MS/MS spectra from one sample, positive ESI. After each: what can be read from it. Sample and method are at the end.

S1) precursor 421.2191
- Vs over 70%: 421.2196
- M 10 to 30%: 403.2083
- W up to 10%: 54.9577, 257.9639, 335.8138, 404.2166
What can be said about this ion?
The ion is C21H34NaO7+. (p = 0.92). Elutes at 1.9 min.
Fragment ions: 403.2083 C21H32NaO6+; 404.2166 C21H33NaO6+•; 421.2196 C21H34NaO7+ precursor

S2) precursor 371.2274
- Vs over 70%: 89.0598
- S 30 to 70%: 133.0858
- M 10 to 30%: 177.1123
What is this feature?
The ion is C16H35O9+. Likely class: Organooxygen compounds. (p = 0.99). Elutes at 2.5 min.
Fragment ions: 89.0598 C4H9O2+; 133.0858 C6H13O3+; 177.1123 C8H17O4+

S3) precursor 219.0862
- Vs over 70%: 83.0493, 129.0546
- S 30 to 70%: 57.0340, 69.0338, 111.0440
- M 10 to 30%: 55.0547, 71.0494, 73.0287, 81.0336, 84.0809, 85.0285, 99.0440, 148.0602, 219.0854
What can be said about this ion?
Ion C9H15O6+; neutral C9H14O6, RDBE 3; structure open. Elutes at 0.3 min.
Fragment ions: 55.0547 C4H7+; 57.0340 C3H5O+; 69.0338 C4H5O+; 71.0494 C4H7O+; 73.0287 C3H5O2+; 81.0336 C5H5O+; 83.0493 C5H7O+; 85.0285 C4H5O2+; 99.0440 C5H7O2+; 111.0440 C6H7O2+; 129.0546 C6H9O3+; 219.0854 C9H15O6+ precursor

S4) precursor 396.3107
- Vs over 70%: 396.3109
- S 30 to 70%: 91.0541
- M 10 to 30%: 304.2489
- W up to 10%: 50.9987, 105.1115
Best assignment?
The ion is C23H42NO4+. (p = 0.92). Elutes at 2.7 min.
Fragment ions: 91.0541 C7H7+; 304.2489 C16H34NO4+; 396.3109 C23H42NO4+ precursor

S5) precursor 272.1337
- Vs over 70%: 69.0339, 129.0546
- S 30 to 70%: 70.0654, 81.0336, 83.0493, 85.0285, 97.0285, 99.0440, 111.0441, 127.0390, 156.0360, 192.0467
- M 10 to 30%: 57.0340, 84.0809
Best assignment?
The ion is C9H22NO8+. (p = 1.00). Elutes at 0.3 min.
Fragment ions: 57.0340 C3H5O+; 69.0339 C4H5O+; 81.0336 C5H5O+; 83.0493 C5H7O+; 85.0285 C4H5O2+; 97.0285 C5H5O2+; 99.0440 C5H7O2+; 111.0441 C6H7O2+; 127.0390 C6H7O3+; 129.0546 C6H9O3+

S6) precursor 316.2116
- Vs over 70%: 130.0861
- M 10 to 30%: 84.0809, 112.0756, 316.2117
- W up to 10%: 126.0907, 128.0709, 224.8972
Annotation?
C16H30NO5+; most likely C16H29NO5 as [M+H]+. No structure assigned. (p = 0.72). Elutes at 2.8 min.
Fragment ions: 84.0809 C5H10N+; 112.0756 C6H10NO+; 126.0907 C7H12NO+; 128.0709 C6H10NO2+; 130.0861 C6H12NO2+; 316.2117 C16H30NO5+ precursor

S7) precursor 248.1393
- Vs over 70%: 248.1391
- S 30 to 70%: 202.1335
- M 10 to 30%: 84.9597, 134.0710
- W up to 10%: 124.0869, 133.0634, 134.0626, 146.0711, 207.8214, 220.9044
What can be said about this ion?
C13H18N3O2+; most likely C13H17N3O2 as [M+H]+. No structure assigned. Likely class: Carboxylic acids and derivatives. (p = 0.98). Elutes at 3.0 min.
Fragment ions: 124.0869 C6H10N3+; 134.0710 C7H8N3+; 146.0711 C8H8N3+; 202.1335 C12H16N3+; 248.1391 C13H18N3O2+ precursor
Candidates for C13H17N3O2 [M+H]+, with the chance of each: 2-(1H-benzimidazol-2-ylamino)-3-methylpentanoic acid, CCC(C)C(Nc1nc2ccccc2[nH]1)C(=O)O, p=21%; 2-(1H-benzimidazol-2-ylamino)-4-methylpentanoic acid, CC(C)CC(Nc1nc2ccccc2[nH]1)C(=O)O, p=7%; other, p=72%

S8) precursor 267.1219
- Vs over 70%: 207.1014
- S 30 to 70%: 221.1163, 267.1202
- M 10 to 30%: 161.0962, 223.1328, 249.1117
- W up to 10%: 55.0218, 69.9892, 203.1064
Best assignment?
C14H19O5+; most likely C14H18O5 as [M+H]+. No structure assigned. (p = 0.90). Elutes at 3.4 min.
Fragment ions: 161.0962 C11H13O+; 203.1064 C13H15O2+; 207.1014 C12H15O3+; 221.1163 C13H17O3+; 223.1328 C13H19O3+; 249.1117 C14H17O4+; 267.1202 C14H19O5+ precursor
Candidates for C14H18O5 [M+H]+, with the chance of each: Cc1c(C=CCCC(=O)O)oc(CCC(=O)O)c1C (in silico), p=17%; other, p=83%

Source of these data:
Species: Rattus norvegicus
Acquired on: Q Exactive
Preparation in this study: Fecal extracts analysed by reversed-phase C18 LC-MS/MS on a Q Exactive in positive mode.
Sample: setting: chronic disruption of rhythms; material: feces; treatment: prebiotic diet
Study: ONR Primary - Rat - fecal
Accession: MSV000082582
